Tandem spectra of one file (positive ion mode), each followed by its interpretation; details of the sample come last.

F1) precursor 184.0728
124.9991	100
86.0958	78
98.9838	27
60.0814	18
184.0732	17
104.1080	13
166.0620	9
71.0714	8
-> The ion is C5H15NO4P+.
Peak formulas, by exact mass: m/z 60.0814 C3H10N+; m/z 86.0958 C5H12N+ loss of H3PO4; m/z 98.9838 H4O4P+ loss of C5H11N; m/z 104.1080 C5H14NO+ loss of HPO3; m/z 124.9991 C2H6O4P+ loss of C3H9N; m/z 166.0620 C5H13NO3P+ loss of H2O; m/z 184.0732 C5H15NO4P+ precursor

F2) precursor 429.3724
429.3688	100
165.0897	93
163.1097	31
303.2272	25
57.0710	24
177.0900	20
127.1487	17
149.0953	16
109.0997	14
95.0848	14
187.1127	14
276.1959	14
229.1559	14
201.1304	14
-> The ion is C29H49O2+.
Peak formulas, by exact mass: m/z 57.0710 C4H9+; m/z 95.0848 C7H11+; m/z 109.0997 C8H13+; m/z 127.1487 C9H19+; m/z 149.0953 C10H13O+; m/z 165.0897 C10H13O2+; m/z 177.0900 C11H13O2+; m/z 187.1127 C13H15O+; m/z 429.3688 C29H49O2+ precursor

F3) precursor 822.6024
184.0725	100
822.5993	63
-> Tentative composition C47H85NO8P+.
Peak formulas, by exact mass: m/z 184.0725 C5H15NO4P+; m/z 822.5993 C47H85NO8P+ precursor

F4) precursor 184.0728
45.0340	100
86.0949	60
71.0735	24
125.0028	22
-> The ion is C5H15NO4P+.
Peak formulas, by exact mass: m/z 45.0340 C2H5O+

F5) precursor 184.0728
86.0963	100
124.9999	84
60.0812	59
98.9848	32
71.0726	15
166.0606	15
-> The ion is C5H15NO4P+. May be an in-source fragment.
Peak formulas, by exact mass: m/z 60.0812 C3H10N+; m/z 86.0963 C5H12N+ loss of H3PO4; m/z 98.9848 H4O4P+ loss of C5H11N; m/z 124.9999 C2H6O4P+ loss of C3H9N

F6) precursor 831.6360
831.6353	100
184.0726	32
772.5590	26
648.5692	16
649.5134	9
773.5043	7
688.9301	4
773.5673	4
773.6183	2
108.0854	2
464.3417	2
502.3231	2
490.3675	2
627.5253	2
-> The ion is C47H89N2NaO6P+.
Peak formulas, by exact mass: m/z 502.3231 C24H50NNaO6P+; m/z 772.5590 C44H80NNaO6P+ loss of C3H9N; m/z 773.5673 C44H81NNaO6P+•; m/z 773.6183 C46H87NaO5P+ loss of CH2N2O; m/z 831.6353 C47H89N2NaO6P+ precursor

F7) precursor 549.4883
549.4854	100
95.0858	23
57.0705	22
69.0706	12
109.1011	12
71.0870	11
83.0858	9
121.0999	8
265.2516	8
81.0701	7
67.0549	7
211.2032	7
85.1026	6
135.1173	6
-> Ion C35H65O4+, likely [M+H-H2O]+ of C35H66O5; structure open.
Peak formulas, by exact mass: m/z 57.0705 C4H9+; m/z 67.0549 C5H7+; m/z 69.0706 C5H9+; m/z 81.0701 C6H9+; m/z 83.0858 C6H11+; m/z 95.0858 C7H11+; m/z 109.1011 C8H13+; m/z 121.0999 C9H13+; m/z 135.1173 C10H15+; m/z 265.2516 C18H33O+; m/z 549.4854 C35H65O4+ precursor

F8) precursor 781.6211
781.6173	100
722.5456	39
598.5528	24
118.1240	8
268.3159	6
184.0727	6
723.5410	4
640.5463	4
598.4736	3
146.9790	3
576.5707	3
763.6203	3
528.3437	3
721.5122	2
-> [M+Na]+ of SM 38:1;O2, C43H87N2O6P.
Peak formulas, by exact mass: m/z 528.3437 C26H52NNaO6P+; m/z 722.5456 C40H78NNaO6P+ loss of C3H9N; m/z 723.5410 C39H77N2NaO6P+ loss of C4H10; m/z 781.6173 C43H87N2NaO6P+ precursor

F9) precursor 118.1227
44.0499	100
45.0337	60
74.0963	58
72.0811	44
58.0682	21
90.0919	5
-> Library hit: N,N-Diethylethanolamine; C6H15NO; [M+H]+; CCN(CC)CCO. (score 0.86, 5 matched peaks).
Peak formulas, by exact mass: m/z 44.0499 C2H6N+ loss of C4H10O; m/z 45.0337 C2H5O+ loss of C4H11N; m/z 72.0811 C4H10N+ loss of C2H6O; m/z 74.0963 C4H12N+ loss of C2H4O

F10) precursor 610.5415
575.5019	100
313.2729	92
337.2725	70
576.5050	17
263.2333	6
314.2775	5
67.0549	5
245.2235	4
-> Fragments are those of a diacylglycerol. Mass fits DG 16:0_18:2, C37H68O5, as [M+NH4]+. Double-bond positions are not determined.
Peak formulas, by exact mass: m/z 67.0549 C5H7+; m/z 313.2729 C19H37O3+; m/z 337.2725 C21H37O3+; m/z 575.5019 C37H67O4+ loss of H2O + NH3

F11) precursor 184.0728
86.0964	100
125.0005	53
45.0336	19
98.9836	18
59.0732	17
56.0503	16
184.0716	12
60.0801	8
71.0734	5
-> The ion is C5H15NO4P+.
Peak formulas, by exact mass: m/z 45.0336 C2H5O+; m/z 56.0503 C3H6N+; m/z 60.0801 C3H10N+; m/z 86.0964 C5H12N+ loss of H3PO4; m/z 98.9836 H4O4P+ loss of C5H11N; m/z 125.0005 C2H6O4P+ loss of C3H9N; m/z 184.0716 C5H15NO4P+ precursor

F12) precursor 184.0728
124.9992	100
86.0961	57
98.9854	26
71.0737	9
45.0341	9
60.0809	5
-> The ion is C5H15NO4P+.
Peak formulas, by exact mass: m/z 45.0341 C2H5O+; m/z 60.0809 C3H10N+; m/z 86.0961 C5H12N+ loss of H3PO4; m/z 124.9992 C2H6O4P+ loss of C3H9N

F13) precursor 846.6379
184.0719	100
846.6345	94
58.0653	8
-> Lipid: PC O-42:7 (C50H88NO7P, [M+H]+).
Peak formulas, by exact mass: m/z 58.0653 C3H8N+; m/z 184.0719 C5H15NO4P+; m/z 846.6345 C50H89NO7P+ precursor

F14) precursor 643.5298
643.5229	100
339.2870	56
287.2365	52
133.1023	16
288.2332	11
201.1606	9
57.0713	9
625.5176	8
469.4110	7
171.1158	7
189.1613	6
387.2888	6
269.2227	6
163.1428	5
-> Ion C41H71O5+, likely [M+H]+ of C41H70O5; structure open. Class: Glycerolipids.
Peak formulas, by exact mass: m/z 171.1158 C13H15+; m/z 287.2365 C20H31O+; m/z 339.2870 C21H39O3+; m/z 387.2888 C25H39O3+; m/z 625.5176 C41H69O4+ loss of H2O; m/z 643.5229 C41H71O5+ precursor

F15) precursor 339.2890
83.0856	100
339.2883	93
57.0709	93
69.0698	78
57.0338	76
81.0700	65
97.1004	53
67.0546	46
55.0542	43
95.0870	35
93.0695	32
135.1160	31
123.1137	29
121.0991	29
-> The ion is C21H39O3+. May be an in-source fragment.
Peak formulas, by exact mass: m/z 55.0542 C4H7+; m/z 57.0338 C3H5O+; m/z 57.0709 C4H9+; m/z 67.0546 C5H7+; m/z 69.0698 C5H9+; m/z 81.0700 C6H9+; m/z 83.0856 C6H11+; m/z 93.0695 C7H9+; m/z 97.1004 C7H13+; m/z 135.1160 C10H15+; m/z 339.2883 C21H39O3+ precursor

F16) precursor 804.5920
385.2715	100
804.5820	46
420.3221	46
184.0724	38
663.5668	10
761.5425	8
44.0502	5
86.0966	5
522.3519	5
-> The ion is C47H83NO7P+. Class: Glycerophospholipids.
Peak formulas, by exact mass: m/z 44.0502 C2H6N+; m/z 86.0966 C5H12N+; m/z 184.0724 C5H15NO4P+; m/z 522.3519 C26H53NO7P+; m/z 761.5425 C45H78O7P+ loss of C2H5N; m/z 804.5820 C47H83NO7P+ precursor

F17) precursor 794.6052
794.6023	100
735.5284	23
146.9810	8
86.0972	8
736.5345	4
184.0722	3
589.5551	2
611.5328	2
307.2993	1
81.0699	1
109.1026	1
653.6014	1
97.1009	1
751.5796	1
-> Ion C44H86NNaO7P+, likely [M+Na]+ of C44H86NO7P; structure open.
Peak formulas, by exact mass: m/z 81.0699 C6H9+; m/z 86.0972 C5H12N+; m/z 97.1009 C7H13+; m/z 146.9810 C2H5NaO4P+; m/z 307.2993 C21H39O+; m/z 735.5284 C41H77NaO7P+ loss of C3H9N; m/z 794.6023 C44H86NNaO7P+ precursor

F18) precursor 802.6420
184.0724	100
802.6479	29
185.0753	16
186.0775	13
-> Unassigned.

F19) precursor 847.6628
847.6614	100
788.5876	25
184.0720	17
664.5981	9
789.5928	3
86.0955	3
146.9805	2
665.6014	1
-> Ion C48H93N2NaO6P+, likely [M+Na]+ of C48H93N2O6P; structure open.
Peak formulas, by exact mass: m/z 86.0955 C5H12N+; m/z 788.5876 C45H84NNaO6P+ loss of C3H9N; m/z 847.6614 C48H93N2NaO6P+ precursor

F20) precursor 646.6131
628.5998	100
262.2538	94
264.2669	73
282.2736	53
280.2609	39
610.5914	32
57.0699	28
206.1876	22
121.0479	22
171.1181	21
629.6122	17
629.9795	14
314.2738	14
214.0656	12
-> [M+H]+ of Cer 42:3;O2, C42H79NO3.
Peak formulas, by exact mass: m/z 57.0699 C4H9+; m/z 262.2538 C18H32N+; m/z 264.2669 C18H34N+; m/z 280.2609 C18H34NO+; m/z 610.5914 C42H76NO+ loss of 2 H2O; m/z 628.5998 C42H78NO2+ loss of H2O; m/z 629.6122 C42H79NO2+•

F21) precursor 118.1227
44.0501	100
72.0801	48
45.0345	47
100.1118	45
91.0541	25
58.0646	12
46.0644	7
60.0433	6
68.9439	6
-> [M+H]+, C6H15NO, N(CC)(CC)CCO, N,N-Diethylethanolamine [level 2]. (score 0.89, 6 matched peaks).
Peak formulas, by exact mass: m/z 44.0501 C2H6N+ loss of C4H10O; m/z 45.0345 C2H5O+ loss of C4H11N; m/z 46.0644 C2H8N+ loss of C4H8O; m/z 58.0646 C3H8N+ loss of C3H8O; m/z 72.0801 C4H10N+ loss of C2H6O; m/z 100.1118 C6H14N+ loss of H2O

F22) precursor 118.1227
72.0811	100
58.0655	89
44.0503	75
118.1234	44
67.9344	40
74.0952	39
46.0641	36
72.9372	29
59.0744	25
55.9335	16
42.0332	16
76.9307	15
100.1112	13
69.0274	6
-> [M+H]+ of C6H15NO. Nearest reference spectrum N,N-Diethylethanolamine, CCN(CC)CCO; the fit is partial, so an isomer is as likely. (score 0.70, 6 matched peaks).
Peak formulas, by exact mass: m/z 44.0503 C2H6N+ loss of C4H10O; m/z 46.0641 C2H8N+ loss of C4H8O; m/z 58.0655 C3H8N+ loss of C3H8O; m/z 72.0811 C4H10N+ loss of C2H6O; m/z 74.0952 C4H12N+ loss of C2H4O; m/z 100.1112 C6H14N+ loss of H2O; m/z 118.1234 C6H16NO+ precursor

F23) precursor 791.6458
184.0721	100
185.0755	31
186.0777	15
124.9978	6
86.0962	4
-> Unknown.

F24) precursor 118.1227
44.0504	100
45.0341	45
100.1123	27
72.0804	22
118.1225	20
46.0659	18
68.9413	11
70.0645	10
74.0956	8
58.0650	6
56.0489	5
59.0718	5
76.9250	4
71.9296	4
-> N,N-Diethylethanolamine, C6H15NO, [M+H]+, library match (level 2). SMILES CCN(CC)CCO. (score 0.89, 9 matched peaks).
Peak formulas, by exact mass: m/z 44.0504 C2H6N+ loss of C4H10O; m/z 45.0341 C2H5O+ loss of C4H11N; m/z 46.0659 C2H8N+ loss of C4H8O; m/z 56.0489 C3H6N+ loss of C3H10O; m/z 58.0650 C3H8N+ loss of C3H8O; m/z 70.0645 C4H8N+ loss of C2H8O; m/z 72.0804 C4H10N+ loss of C2H6O; m/z 74.0956 C4H12N+ loss of C2H4O; m/z 100.1123 C6H14N+ loss of H2O; m/z 118.1225 C6H16NO+ precursor

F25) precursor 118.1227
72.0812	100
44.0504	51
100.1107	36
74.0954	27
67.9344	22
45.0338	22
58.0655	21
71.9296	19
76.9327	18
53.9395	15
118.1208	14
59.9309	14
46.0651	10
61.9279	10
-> Level 3: C6H15NO | [M+H]+ | N,N-Diethylethanolamine or isomer | CCN(CC)CCO. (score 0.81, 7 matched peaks).
Peak formulas, by exact mass: m/z 44.0504 C2H6N+ loss of C4H10O; m/z 45.0338 C2H5O+ loss of C4H11N; m/z 46.0651 C2H8N+ loss of C4H8O; m/z 58.0655 C3H8N+ loss of C3H8O; m/z 72.0812 C4H10N+ loss of C2H6O; m/z 74.0954 C4H12N+ loss of C2H4O; m/z 100.1107 C6H14N+ loss of H2O

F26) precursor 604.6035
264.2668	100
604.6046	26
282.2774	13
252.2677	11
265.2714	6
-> [M+H-H2O]+ of Cer 18:1;O2/22:0, C40H79NO3 (rule-based lipid annotation).
Peak formulas, by exact mass: m/z 252.2677 C17H34N+; m/z 264.2668 C18H34N+; m/z 282.2774 C18H36NO+; m/z 604.6046 C40H78NO2+ precursor

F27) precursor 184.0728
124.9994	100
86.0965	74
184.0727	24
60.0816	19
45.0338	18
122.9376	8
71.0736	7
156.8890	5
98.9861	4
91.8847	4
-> The ion is C5H15NO4P+.
Peak formulas, by exact mass: m/z 45.0338 C2H5O+; m/z 60.0816 C3H10N+; m/z 86.0965 C5H12N+ loss of H3PO4; m/z 124.9994 C2H6O4P+ loss of C3H9N; m/z 184.0727 C5H15NO4P+ precursor

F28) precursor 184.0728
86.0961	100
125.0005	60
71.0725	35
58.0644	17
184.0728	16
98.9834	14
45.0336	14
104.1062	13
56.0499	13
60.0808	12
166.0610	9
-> The ion is C5H15NO4P+.
Peak formulas, by exact mass: m/z 45.0336 C2H5O+; m/z 56.0499 C3H6N+; m/z 58.0644 C3H8N+; m/z 60.0808 C3H10N+; m/z 86.0961 C5H12N+ loss of H3PO4; m/z 98.9834 H4O4P+ loss of C5H11N; m/z 104.1062 C5H14NO+ loss of HPO3; m/z 125.0005 C2H6O4P+ loss of C3H9N; m/z 184.0728 C5H15NO4P+ precursor

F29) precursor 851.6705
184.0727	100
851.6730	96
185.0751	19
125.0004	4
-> Unknown.

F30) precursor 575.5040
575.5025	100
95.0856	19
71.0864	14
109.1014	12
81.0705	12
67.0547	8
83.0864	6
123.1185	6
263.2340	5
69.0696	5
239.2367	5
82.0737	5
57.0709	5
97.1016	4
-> Ion C37H67O4+, likely [M+H-H2O]+ of C37H68O5; structure open. Class: Glycerolipids.
Peak formulas, by exact mass: m/z 57.0709 C4H9+; m/z 67.0547 C5H7+; m/z 69.0696 C5H9+; m/z 71.0864 C5H11+; m/z 81.0705 C6H9+; m/z 83.0864 C6H11+; m/z 95.0856 C7H11+; m/z 97.1016 C7H13+; m/z 109.1014 C8H13+; m/z 239.2367 C16H31O+; m/z 575.5025 C37H67O4+ precursor

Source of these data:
Organism or sample type: Homo sapiens
Acquired on: 6545 Q-TOF LC/MS
Dataset: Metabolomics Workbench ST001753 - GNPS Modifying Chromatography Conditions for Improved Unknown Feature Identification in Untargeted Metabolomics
Tags: GNPS
Repository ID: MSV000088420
